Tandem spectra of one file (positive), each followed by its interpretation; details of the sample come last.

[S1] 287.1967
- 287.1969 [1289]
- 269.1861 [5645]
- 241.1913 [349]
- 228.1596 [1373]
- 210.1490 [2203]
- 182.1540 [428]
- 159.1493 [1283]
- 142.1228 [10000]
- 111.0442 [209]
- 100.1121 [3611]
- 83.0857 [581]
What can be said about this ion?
Likely formula C14H26N2O4 ([M+H]+, ion C14H27N2O4+). Likely class: Fatty Acyls. Retention 4.0 min.
Structure candidates for C14H26N2O4 [M+H]+, most likely first: CC(=O)NCCCCCCNC(=O)CCCCC(=O)O (in silico): 0.17 | not listed: 0.83
Peaks: 83.0857 C6H11+ | 100.1121 C6H14N+ | 142.1228 C8H16NO+ | 159.1493 C8H19N2O+ | 182.1540 C11H20NO+ | 210.1490 C12H20NO2+ | 228.1596 C12H22NO3+ | 269.1861 C14H25N2O3+ | 287.1969 C14H27N2O4+ precursor

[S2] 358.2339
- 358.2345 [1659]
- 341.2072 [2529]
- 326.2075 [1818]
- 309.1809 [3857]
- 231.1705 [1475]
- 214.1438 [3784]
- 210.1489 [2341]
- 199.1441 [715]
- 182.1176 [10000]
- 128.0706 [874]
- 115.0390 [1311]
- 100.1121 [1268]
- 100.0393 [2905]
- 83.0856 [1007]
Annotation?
Likely formula C17H31N3O5 ([M+H]+, ion C17H32N3O5+). Retention 4.0 min.
Peaks: 83.0856 C6H11+ | 100.0393 C4H6NO2+ | 100.1121 C6H14N+ | 115.0390 C5H7O3+ | 128.0706 C6H10NO2+ | 182.1176 C10H16NO2+ | 199.1441 C10H19N2O2+ | 210.1489 C12H20NO2+ | 214.1438 C11H20NO3+ | 231.1705 C11H23N2O3+ | 309.1809 C16H25N2O4+ | 326.2075 C16H28N3O4+ | 341.2072 C17H29N2O5+ | 358.2345 C17H32N3O5+ precursor

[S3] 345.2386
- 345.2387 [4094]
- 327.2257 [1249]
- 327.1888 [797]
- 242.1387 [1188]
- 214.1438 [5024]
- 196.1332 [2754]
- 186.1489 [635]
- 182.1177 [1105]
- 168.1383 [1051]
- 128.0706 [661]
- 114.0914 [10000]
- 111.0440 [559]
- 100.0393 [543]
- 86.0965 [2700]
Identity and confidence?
Likely formula C17H32N2O5 ([M+H]+, ion C17H33N2O5+). Likely class: Fatty Acyls. Retention 4.0 min.
Peaks: 86.0965 C5H12N+ | 100.0393 C4H6NO2+ | 111.0440 C6H7O2+ | 114.0914 C6H12NO+ | 128.0706 C6H10NO2+ | 168.1383 C10H18NO+ | 182.1177 C10H16NO2+ | 186.1489 C10H20NO2+ | 196.1332 C11H18NO2+ | 214.1438 C11H20NO3+ | 242.1387 C12H20NO4+ | 345.2387 C17H33N2O5+ precursor

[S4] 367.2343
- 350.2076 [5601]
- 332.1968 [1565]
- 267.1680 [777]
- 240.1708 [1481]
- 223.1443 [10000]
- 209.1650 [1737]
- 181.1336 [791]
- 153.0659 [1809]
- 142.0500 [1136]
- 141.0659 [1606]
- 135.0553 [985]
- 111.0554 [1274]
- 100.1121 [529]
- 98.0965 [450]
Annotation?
Likely formula C18H30N4O4 ([M+H]+, ion C18H31N4O4+). Retention 4.0 min.
Peaks: 98.0965 C6H12N+ | 100.1121 C6H14N+ | 111.0554 C5H7N2O+ | 135.0553 C7H7N2O+ | 141.0659 C6H9N2O2+ | 142.0500 C6H8NO3+ | 153.0659 C7H9N2O2+ | 181.1336 C10H17N2O+ | 209.1650 C12H21N2O+ | 223.1443 C12H19N2O2+ | 240.1708 C12H22N3O2+ | 332.1968 C18H26N3O3+ | 350.2076 C18H28N3O4+

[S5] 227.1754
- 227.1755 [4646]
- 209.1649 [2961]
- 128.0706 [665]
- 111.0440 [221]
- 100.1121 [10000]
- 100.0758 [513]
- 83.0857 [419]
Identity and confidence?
Composition C12H23N2O2+; not identified further. Possibly formed in the source. Retention 4.0 min.
Peaks: 83.0857 C6H11+ | 100.0758 C5H10NO+ | 100.1121 C6H14N+ | 128.0706 C6H10NO2+ | 209.1649 C12H21N2O+ | 227.1755 C12H23N2O2+ precursor

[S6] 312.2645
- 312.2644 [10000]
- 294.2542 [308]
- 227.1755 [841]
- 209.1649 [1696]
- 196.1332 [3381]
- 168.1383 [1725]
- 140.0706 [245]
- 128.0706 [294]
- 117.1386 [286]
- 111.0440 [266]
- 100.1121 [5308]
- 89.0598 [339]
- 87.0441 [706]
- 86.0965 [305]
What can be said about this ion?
Ion formula probably C17H34N3O2+. Retention 4.0 min.
Peaks: 86.0965 C5H12N+ | 87.0441 C4H7O2+ | 100.1121 C6H14N+ | 111.0440 C6H7O2+ | 117.1386 C6H17N2+ | 128.0706 C6H10NO2+ | 140.0706 C7H10NO2+ | 168.1383 C10H18NO+ | 196.1332 C11H18NO2+ | 209.1649 C12H21N2O+ | 227.1755 C12H23N2O2+ | 294.2542 C17H32N3O+ | 312.2644 C17H34N3O2+ precursor

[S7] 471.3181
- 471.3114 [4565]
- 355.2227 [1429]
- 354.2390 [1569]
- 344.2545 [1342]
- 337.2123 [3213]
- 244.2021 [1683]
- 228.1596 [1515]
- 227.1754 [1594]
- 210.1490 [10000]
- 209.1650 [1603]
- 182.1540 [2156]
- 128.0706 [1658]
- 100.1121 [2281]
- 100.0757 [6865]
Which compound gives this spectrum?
Likely formula C23H42N4O6 ([M+H]+, ion C23H43N4O6+). Retention 4.0 min.
Peaks: 100.0757 C5H10NO+ | 100.1121 C6H14N+ | 128.0706 C6H10NO2+ | 182.1540 C11H20NO+ | 209.1650 C12H21N2O+ | 210.1490 C12H20NO2+ | 227.1754 C12H23N2O2+ | 228.1596 C12H22NO3+ | 244.2021 C12H26N3O2+ | 337.2123 C18H29N2O4+ | 344.2545 C17H34N3O4+ | 354.2390 C18H32N3O4+ | 355.2227 C18H31N2O5+

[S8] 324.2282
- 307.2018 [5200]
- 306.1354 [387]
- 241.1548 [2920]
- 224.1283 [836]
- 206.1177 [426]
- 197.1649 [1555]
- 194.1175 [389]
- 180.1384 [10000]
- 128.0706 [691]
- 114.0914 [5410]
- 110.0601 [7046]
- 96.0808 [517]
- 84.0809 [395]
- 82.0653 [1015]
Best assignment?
Composition C17H30N3O3+; not identified further. Retention 4.0 min.
Peaks: 82.0653 C5H8N+ | 96.0808 C6H10N+ | 110.0601 C6H8NO+ | 114.0914 C6H12NO+ | 128.0706 C6H10NO2+ | 180.1384 C11H18NO+ | 197.1649 C11H21N2O+ | 206.1177 C12H16NO2+ | 224.1283 C12H18NO3+ | 241.1548 C12H21N2O3+ | 307.2018 C17H27N2O3+

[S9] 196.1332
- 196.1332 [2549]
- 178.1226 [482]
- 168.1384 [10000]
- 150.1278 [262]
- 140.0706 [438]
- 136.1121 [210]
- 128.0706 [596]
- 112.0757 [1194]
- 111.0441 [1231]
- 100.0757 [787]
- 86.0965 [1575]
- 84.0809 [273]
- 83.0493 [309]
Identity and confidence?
Composition C11H18NO2+; not identified further. May be an in-source fragment of S3. Retention 4.0 min.
Peaks: 86.0965 C5H12N+ | 100.0757 C5H10NO+ | 111.0441 C6H7O2+ | 112.0757 C6H10NO+ | 128.0706 C6H10NO2+ | 140.0706 C7H10NO2+ | 168.1384 C10H18NO+ | 178.1226 C11H16NO+ | 196.1332 C11H18NO2+ precursor

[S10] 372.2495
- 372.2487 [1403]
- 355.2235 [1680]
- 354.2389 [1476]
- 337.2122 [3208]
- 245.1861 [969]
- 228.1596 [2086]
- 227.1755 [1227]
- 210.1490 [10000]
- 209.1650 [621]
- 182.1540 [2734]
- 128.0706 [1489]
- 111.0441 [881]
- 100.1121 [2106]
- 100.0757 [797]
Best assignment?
Composition C18H34N3O5+; not identified further. Likely class: Fatty Acyls. Retention 4.0 min.
Peaks: 100.0757 C5H10NO+ | 100.1121 C6H14N+ | 111.0441 C6H7O2+ | 128.0706 C6H10NO2+ | 182.1540 C11H20NO+ | 209.1650 C12H21N2O+ | 210.1490 C12H20NO2+ | 227.1755 C12H23N2O2+ | 228.1596 C12H22NO3+ | 245.1861 C12H25N2O3+ | 337.2122 C18H29N2O4+ | 354.2389 C18H32N3O4+ | 355.2235 C18H31N2O5+ | 372.2487 C18H34N3O5+ precursor

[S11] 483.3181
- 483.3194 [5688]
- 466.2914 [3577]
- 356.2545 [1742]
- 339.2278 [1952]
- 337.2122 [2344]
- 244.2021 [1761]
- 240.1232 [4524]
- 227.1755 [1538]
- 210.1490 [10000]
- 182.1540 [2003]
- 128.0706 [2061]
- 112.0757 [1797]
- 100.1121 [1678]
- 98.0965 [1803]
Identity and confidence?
Likely formula C24H42N4O6 ([M+H]+, ion C24H43N4O6+). Retention 4.0 min.
Peaks: 98.0965 C6H12N+ | 100.1121 C6H14N+ | 112.0757 C6H10NO+ | 128.0706 C6H10NO2+ | 182.1540 C11H20NO+ | 210.1490 C12H20NO2+ | 227.1755 C12H23N2O2+ | 240.1232 C12H18NO4+ | 244.2021 C12H26N3O2+ | 337.2122 C18H29N2O4+ | 339.2278 C18H31N2O4+ | 356.2545 C18H34N3O4+ | 466.2914 C24H40N3O6+ | 483.3194 C24H43N4O6+ precursor

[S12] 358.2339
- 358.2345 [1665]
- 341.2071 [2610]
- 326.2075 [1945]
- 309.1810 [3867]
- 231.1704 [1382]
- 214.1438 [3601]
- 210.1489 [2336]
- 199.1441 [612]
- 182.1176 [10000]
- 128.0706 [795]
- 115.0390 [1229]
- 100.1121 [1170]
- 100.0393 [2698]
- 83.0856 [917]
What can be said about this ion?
Likely formula C17H31N3O5 ([M+H]+, ion C17H32N3O5+). Retention 4.1 min.
Peaks: 83.0856 C6H11+ | 100.0393 C4H6NO2+ | 100.1121 C6H14N+ | 115.0390 C5H7O3+ | 128.0706 C6H10NO2+ | 182.1176 C10H16NO2+ | 199.1441 C10H19N2O2+ | 210.1489 C12H20NO2+ | 214.1438 C11H20NO3+ | 231.1704 C11H23N2O3+ | 309.1810 C16H25N2O4+ | 326.2075 C16H28N3O4+ | 341.2071 C17H29N2O5+ | 358.2345 C17H32N3O5+ precursor

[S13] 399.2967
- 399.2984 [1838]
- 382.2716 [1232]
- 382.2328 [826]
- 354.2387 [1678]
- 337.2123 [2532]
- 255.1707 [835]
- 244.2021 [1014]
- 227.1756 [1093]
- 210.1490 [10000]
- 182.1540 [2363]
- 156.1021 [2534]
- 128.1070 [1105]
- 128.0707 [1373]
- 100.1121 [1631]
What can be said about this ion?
Likely formula C20H38N4O4 ([M+H]+, ion C20H39N4O4+). Retention 4.1 min.
Peaks: 100.1121 C6H14N+ | 128.0707 C6H10NO2+ | 128.1070 C7H14NO+ | 156.1021 C8H14NO2+ | 182.1540 C11H20NO+ | 210.1490 C12H20NO2+ | 227.1756 C12H23N2O2+ | 244.2021 C12H26N3O2+ | 255.1707 C13H23N2O3+ | 354.2387 C18H32N3O4+ | 399.2984 C20H39N4O4+ precursor

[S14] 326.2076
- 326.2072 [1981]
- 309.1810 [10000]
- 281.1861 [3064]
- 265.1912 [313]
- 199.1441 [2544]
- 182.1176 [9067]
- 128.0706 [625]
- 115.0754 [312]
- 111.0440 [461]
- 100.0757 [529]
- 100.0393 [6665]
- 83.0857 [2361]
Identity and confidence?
Composition C16H28N3O4+; not identified further. Likely class: Carboxylic acids and derivatives. Retention 4.1 min.
Peaks: 83.0857 C6H11+ | 100.0393 C4H6NO2+ | 100.0757 C5H10NO+ | 111.0440 C6H7O2+ | 128.0706 C6H10NO2+ | 182.1176 C10H16NO2+ | 199.1441 C10H19N2O2+ | 281.1861 C15H25N2O3+ | 309.1810 C16H25N2O4+ | 326.2072 C16H28N3O4+ precursor

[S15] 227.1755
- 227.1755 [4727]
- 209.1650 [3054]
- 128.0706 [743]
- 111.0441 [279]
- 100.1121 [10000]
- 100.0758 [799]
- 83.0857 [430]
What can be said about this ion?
Composition C12H23N2O2+; not identified further. Possibly formed in the source. Retention 4.1 min.
Peaks: 83.0857 C6H11+ | 100.0758 C5H10NO+ | 100.1121 C6H14N+ | 128.0706 C6H10NO2+ | 209.1650 C12H21N2O+ | 227.1755 C12H23N2O2+ precursor

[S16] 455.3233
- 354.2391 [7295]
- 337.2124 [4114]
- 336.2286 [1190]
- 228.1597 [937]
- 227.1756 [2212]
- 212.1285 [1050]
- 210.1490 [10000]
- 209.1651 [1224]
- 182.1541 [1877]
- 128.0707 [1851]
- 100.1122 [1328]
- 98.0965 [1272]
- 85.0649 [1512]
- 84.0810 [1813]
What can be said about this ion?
Likely formula C23H42N4O5 ([M+H]+, ion C23H43N4O5+). Retention 4.1 min.
Peaks: 84.0810 C5H10N+ | 85.0649 C5H9O+ | 98.0965 C6H12N+ | 100.1122 C6H14N+ | 128.0707 C6H10NO2+ | 182.1541 C11H20NO+ | 209.1651 C12H21N2O+ | 210.1490 C12H20NO2+ | 212.1285 C11H18NO3+ | 227.1756 C12H23N2O2+ | 228.1597 C12H22NO3+ | 336.2286 C18H30N3O3+ | 337.2124 C18H29N2O4+ | 354.2391 C18H32N3O4+

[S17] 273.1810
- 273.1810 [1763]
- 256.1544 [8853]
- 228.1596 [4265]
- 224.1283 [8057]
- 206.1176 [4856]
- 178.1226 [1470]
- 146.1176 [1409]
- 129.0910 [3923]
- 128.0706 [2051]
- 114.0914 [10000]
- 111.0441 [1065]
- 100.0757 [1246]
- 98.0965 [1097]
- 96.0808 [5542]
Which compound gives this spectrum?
Likely formula C13H24N2O4 ([M+H]+, ion C13H25N2O4+). Likely class: Fatty Acyls. Retention 4.1 min.
Structure candidates for C13H24N2O4 [M+H]+, most likely first: COC(=O)CCCCCNC(=O)CCCCC(N)=O (in silico): 0.19 | not listed: 0.81
Peaks: 96.0808 C6H10N+ | 98.0965 C6H12N+ | 100.0757 C5H10NO+ | 111.0441 C6H7O2+ | 114.0914 C6H12NO+ | 128.0706 C6H10NO2+ | 129.0910 C7H13O2+ | 146.1176 C7H16NO2+ | 178.1226 C11H16NO+ | 206.1176 C12H16NO2+ | 224.1283 C12H18NO3+ | 228.1596 C12H22NO3+ | 256.1544 C13H22NO4+ | 273.1810 C13H25N2O4+ precursor

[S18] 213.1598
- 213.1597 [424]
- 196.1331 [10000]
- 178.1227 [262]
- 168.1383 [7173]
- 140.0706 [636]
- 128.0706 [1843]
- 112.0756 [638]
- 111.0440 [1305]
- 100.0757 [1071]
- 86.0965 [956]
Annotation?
Composition C11H21N2O2+; not identified further. Retention 4.1 min.
Peaks: 86.0965 C5H12N+ | 100.0757 C5H10NO+ | 111.0440 C6H7O2+ | 112.0756 C6H10NO+ | 128.0706 C6H10NO2+ | 140.0706 C7H10NO2+ | 168.1383 C10H18NO+ | 196.1331 C11H18NO2+ | 213.1597 C11H21N2O2+ precursor

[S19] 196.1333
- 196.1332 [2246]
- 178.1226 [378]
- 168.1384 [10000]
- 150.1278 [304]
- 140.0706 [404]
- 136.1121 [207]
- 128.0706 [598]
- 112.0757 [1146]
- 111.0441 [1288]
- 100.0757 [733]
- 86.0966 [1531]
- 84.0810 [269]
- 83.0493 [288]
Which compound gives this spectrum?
Composition C11H18NO2+; not identified further. Retention 4.1 min.
Peaks: 86.0966 C5H12N+ | 100.0757 C5H10NO+ | 111.0441 C6H7O2+ | 112.0757 C6H10NO+ | 128.0706 C6H10NO2+ | 140.0706 C7H10NO2+ | 168.1384 C10H18NO+ | 196.1332 C11H18NO2+ precursor

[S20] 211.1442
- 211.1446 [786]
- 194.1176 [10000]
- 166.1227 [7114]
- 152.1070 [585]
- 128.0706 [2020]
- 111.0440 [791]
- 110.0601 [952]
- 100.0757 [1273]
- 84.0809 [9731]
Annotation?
Likely formula C11H18N2O2 ([M+H]+, ion C11H19N2O2+). Retention 4.1 min.
Peaks: 84.0809 C5H10N+ | 100.0757 C5H10NO+ | 110.0601 C6H8NO+ | 111.0440 C6H7O2+ | 128.0706 C6H10NO2+ | 152.1070 C9H14NO+ | 166.1227 C10H16NO+ | 194.1176 C11H16NO2+ | 211.1446 C11H19N2O2+ precursor

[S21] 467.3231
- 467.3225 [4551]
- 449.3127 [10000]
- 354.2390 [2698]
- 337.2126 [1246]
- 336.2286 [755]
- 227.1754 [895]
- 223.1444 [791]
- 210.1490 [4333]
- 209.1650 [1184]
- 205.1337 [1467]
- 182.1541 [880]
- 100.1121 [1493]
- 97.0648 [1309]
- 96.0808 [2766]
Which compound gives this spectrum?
Likely formula C24H42N4O5 ([M+H]+, ion C24H43N4O5+). Likely class: Lactams. Retention 4.1 min.
Peaks: 96.0808 C6H10N+ | 97.0648 C6H9O+ | 100.1121 C6H14N+ | 182.1541 C11H20NO+ | 205.1337 C12H17N2O+ | 209.1650 C12H21N2O+ | 210.1490 C12H20NO2+ | 223.1444 C12H19N2O2+ | 227.1754 C12H23N2O2+ | 336.2286 C18H30N3O3+ | 337.2126 C18H29N2O4+ | 354.2390 C18H32N3O4+ | 449.3127 C24H41N4O4+ | 467.3225 C24H43N4O5+ precursor

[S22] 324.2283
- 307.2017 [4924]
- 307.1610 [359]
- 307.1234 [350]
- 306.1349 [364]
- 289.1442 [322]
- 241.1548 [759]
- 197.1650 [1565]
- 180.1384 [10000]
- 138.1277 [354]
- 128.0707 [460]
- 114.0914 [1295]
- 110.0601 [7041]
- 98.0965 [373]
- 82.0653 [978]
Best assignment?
Composition C17H30N3O3+; not identified further. Retention 4.1 min.
Peaks: 82.0653 C5H8N+ | 110.0601 C6H8NO+ | 114.0914 C6H12NO+ | 128.0707 C6H10NO2+ | 180.1384 C11H18NO+ | 197.1650 C11H21N2O+ | 241.1548 C12H21N2O3+ | 307.2017 C17H27N2O3+

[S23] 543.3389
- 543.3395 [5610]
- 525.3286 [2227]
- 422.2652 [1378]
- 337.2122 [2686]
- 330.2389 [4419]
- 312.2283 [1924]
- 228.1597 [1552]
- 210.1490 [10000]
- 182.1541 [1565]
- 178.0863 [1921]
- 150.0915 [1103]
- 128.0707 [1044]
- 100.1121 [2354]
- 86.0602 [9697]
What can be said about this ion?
Likely formula C26H46N4O8 ([M+H]+, ion C26H47N4O8+). Likely class: Carboxylic acids and derivatives. Retention 4.2 min.
Peaks: 86.0602 C4H8NO+ | 100.1121 C6H14N+ | 128.0707 C6H10NO2+ | 150.0915 C9H12NO+ | 178.0863 C10H12NO2+ | 182.1541 C11H20NO+ | 210.1490 C12H20NO2+ | 228.1597 C12H22NO3+ | 312.2283 C16H30N3O3+ | 330.2389 C16H32N3O4+ | 337.2122 C18H29N2O4+ | 422.2652 C22H36N3O5+ | 525.3286 C26H45N4O7+ | 543.3395 C26H47N4O8+ precursor

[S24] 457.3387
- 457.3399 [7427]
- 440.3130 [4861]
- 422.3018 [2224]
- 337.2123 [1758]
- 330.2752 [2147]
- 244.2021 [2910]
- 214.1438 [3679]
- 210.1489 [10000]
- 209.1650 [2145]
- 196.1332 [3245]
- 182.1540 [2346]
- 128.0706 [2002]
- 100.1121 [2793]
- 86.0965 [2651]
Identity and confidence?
Likely formula C23H44N4O5 ([M+H]+, ion C23H45N4O5+). Retention 4.2 min.
Peaks: 86.0965 C5H12N+ | 100.1121 C6H14N+ | 128.0706 C6H10NO2+ | 182.1540 C11H20NO+ | 196.1332 C11H18NO2+ | 209.1650 C12H21N2O+ | 210.1489 C12H20NO2+ | 214.1438 C11H20NO3+ | 244.2021 C12H26N3O2+ | 330.2752 C17H36N3O3+ | 422.3018 C23H40N3O4+ | 440.3130 C23H42N3O5+ | 457.3399 C23H45N4O5+ precursor

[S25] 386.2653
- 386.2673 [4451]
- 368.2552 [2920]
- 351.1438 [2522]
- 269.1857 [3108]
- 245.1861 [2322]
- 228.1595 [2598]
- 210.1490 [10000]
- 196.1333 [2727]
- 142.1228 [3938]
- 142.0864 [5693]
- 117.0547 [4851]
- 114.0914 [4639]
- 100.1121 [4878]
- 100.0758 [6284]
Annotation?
Likely formula C19H35N3O5 ([M+H]+, ion C19H36N3O5+). Retention 4.2 min.
Peaks: 100.0758 C5H10NO+ | 100.1121 C6H14N+ | 114.0914 C6H12NO+ | 117.0547 C5H9O3+ | 142.0864 C7H12NO2+ | 142.1228 C8H16NO+ | 196.1333 C11H18NO2+ | 210.1490 C12H20NO2+ | 228.1595 C12H22NO3+ | 245.1861 C12H25N2O3+ | 269.1857 C14H25N2O3+ | 368.2552 C19H34N3O4+ | 386.2673 C19H36N3O5+ precursor

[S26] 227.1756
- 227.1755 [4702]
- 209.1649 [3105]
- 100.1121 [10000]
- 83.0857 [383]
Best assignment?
Composition C12H23N2O2+; not identified further. Retention 4.2 min.
Peaks: 100.1121 C6H14N+ | 209.1649 C12H21N2O+ | 227.1755 C12H23N2O2+ precursor

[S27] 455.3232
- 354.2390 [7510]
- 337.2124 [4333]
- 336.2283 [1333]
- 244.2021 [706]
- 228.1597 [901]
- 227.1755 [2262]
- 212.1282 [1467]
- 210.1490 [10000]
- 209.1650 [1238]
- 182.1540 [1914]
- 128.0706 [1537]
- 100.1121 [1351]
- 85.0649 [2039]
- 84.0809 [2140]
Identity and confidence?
Likely formula C23H42N4O5 ([M+H]+, ion C23H43N4O5+). Retention 4.2 min.
Peaks: 84.0809 C5H10N+ | 85.0649 C5H9O+ | 100.1121 C6H14N+ | 128.0706 C6H10NO2+ | 182.1540 C11H20NO+ | 209.1650 C12H21N2O+ | 210.1490 C12H20NO2+ | 212.1282 C11H18NO3+ | 227.1755 C12H23N2O2+ | 228.1597 C12H22NO3+ | 244.2021 C12H26N3O2+ | 336.2283 C18H30N3O3+ | 337.2124 C18H29N2O4+ | 354.2390 C18H32N3O4+

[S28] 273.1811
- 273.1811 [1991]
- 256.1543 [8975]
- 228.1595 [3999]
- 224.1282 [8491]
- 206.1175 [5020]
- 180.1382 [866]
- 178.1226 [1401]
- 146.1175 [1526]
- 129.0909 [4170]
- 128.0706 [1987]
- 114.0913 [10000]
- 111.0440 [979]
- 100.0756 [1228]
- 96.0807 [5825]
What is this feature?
Likely formula C13H24N2O4 ([M+H]+, ion C13H25N2O4+). Likely class: Fatty Acyls. Retention 4.2 min.
Structure candidates for C13H24N2O4 [M+H]+, most likely first: COC(=O)CCCCCNC(=O)CCCCC(N)=O (in silico): 0.19 | not listed: 0.81
Peaks: 96.0807 C6H10N+ | 100.0756 C5H10NO+ | 111.0440 C6H7O2+ | 114.0913 C6H12NO+ | 128.0706 C6H10NO2+ | 129.0909 C7H13O2+ | 146.1175 C7H16NO2+ | 178.1226 C11H16NO+ | 180.1382 C11H18NO+ | 206.1175 C12H16NO2+ | 224.1282 C12H18NO3+ | 228.1595 C12H22NO3+ | 256.1543 C13H22NO4+ | 273.1811 C13H25N2O4+ precursor

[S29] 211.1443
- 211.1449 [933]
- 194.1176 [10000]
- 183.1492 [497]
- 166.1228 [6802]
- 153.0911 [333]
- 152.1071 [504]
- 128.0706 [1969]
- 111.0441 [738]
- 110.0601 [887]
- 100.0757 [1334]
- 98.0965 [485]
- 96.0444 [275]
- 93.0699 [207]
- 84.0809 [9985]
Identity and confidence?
Composition C11H19N2O2+; not identified further. Retention 4.2 min.
Peaks: 84.0809 C5H10N+ | 98.0965 C6H12N+ | 100.0757 C5H10NO+ | 110.0601 C6H8NO+ | 111.0441 C6H7O2+ | 128.0706 C6H10NO2+ | 152.1071 C9H14NO+ | 166.1228 C10H16NO+ | 183.1492 C10H19N2O+ | 194.1176 C11H16NO2+ | 211.1449 C11H19N2O2+ precursor

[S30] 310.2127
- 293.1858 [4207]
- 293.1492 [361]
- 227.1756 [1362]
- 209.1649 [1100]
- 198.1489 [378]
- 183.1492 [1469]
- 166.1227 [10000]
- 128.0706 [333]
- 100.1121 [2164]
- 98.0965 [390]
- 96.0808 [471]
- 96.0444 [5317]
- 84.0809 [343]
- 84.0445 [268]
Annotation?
Composition C16H28N3O3+; not identified further. Retention 4.3 min.
Peaks: 96.0444 C5H6NO+ | 96.0808 C6H10N+ | 100.1121 C6H14N+ | 166.1227 C10H16NO+ | 183.1492 C10H19N2O+ | 209.1649 C12H21N2O+ | 227.1756 C12H23N2O2+ | 293.1858 C16H25N2O3+

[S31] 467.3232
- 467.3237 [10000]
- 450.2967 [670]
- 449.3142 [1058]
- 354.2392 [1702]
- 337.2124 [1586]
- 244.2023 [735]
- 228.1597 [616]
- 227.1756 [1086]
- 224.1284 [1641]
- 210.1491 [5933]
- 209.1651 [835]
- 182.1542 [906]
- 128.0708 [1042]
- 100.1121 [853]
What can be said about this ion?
Composition C24H43N4O5+; not identified further. Retention 4.3 min.
Peaks: 100.1121 C6H14N+ | 128.0708 C6H10NO2+ | 182.1542 C11H20NO+ | 209.1651 C12H21N2O+ | 210.1491 C12H20NO2+ | 224.1284 C12H18NO3+ | 227.1756 C12H23N2O2+ | 228.1597 C12H22NO3+ | 244.2023 C12H26N3O2+ | 337.2124 C18H29N2O4+ | 354.2392 C18H32N3O4+ | 450.2967 C24H40N3O5+ | 467.3237 C24H43N4O5+ precursor

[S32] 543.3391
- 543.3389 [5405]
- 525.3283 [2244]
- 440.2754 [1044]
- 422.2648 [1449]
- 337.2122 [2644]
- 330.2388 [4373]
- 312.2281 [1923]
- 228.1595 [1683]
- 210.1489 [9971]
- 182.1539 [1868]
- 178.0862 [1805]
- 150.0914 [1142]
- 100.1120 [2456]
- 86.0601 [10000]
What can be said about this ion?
Likely formula C26H46N4O8 ([M+H]+, ion C26H47N4O8+). Likely class: Carboxylic acids and derivatives. Retention 4.3 min.
Peaks: 86.0601 C4H8NO+ | 100.1120 C6H14N+ | 150.0914 C9H12NO+ | 178.0862 C10H12NO2+ | 182.1539 C11H20NO+ | 210.1489 C12H20NO2+ | 228.1595 C12H22NO3+ | 312.2281 C16H30N3O3+ | 330.2388 C16H32N3O4+ | 337.2122 C18H29N2O4+ | 422.2648 C22H36N3O5+ | 440.2754 C22H38N3O6+ | 525.3283 C26H45N4O7+ | 543.3389 C26H47N4O8+ precursor

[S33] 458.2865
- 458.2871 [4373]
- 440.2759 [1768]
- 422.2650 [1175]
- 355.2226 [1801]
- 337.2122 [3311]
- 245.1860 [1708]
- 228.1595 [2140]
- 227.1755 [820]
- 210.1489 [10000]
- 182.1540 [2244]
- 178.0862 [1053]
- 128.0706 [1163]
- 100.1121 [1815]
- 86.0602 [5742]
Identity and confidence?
Likely formula C22H39N3O7 ([M+H]+, ion C22H40N3O7+). Retention 4.3 min.
Peaks: 86.0602 C4H8NO+ | 100.1121 C6H14N+ | 128.0706 C6H10NO2+ | 178.0862 C10H12NO2+ | 182.1540 C11H20NO+ | 210.1489 C12H20NO2+ | 227.1755 C12H23N2O2+ | 228.1595 C12H22NO3+ | 245.1860 C12H25N2O3+ | 337.2122 C18H29N2O4+ | 355.2226 C18H31N2O5+ | 422.2650 C22H36N3O5+ | 440.2759 C22H38N3O6+ | 458.2871 C22H40N3O7+ precursor

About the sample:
Source given for the study: environmental samples
Mass spectrometer: Q Exactive
Study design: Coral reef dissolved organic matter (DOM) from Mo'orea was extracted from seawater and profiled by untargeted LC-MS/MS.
Method: Q Exactive LC-MS/MS, PPL extract
Material: seawater DOM (PPL extract)
Setting: coral reef, Mo'orea
Title: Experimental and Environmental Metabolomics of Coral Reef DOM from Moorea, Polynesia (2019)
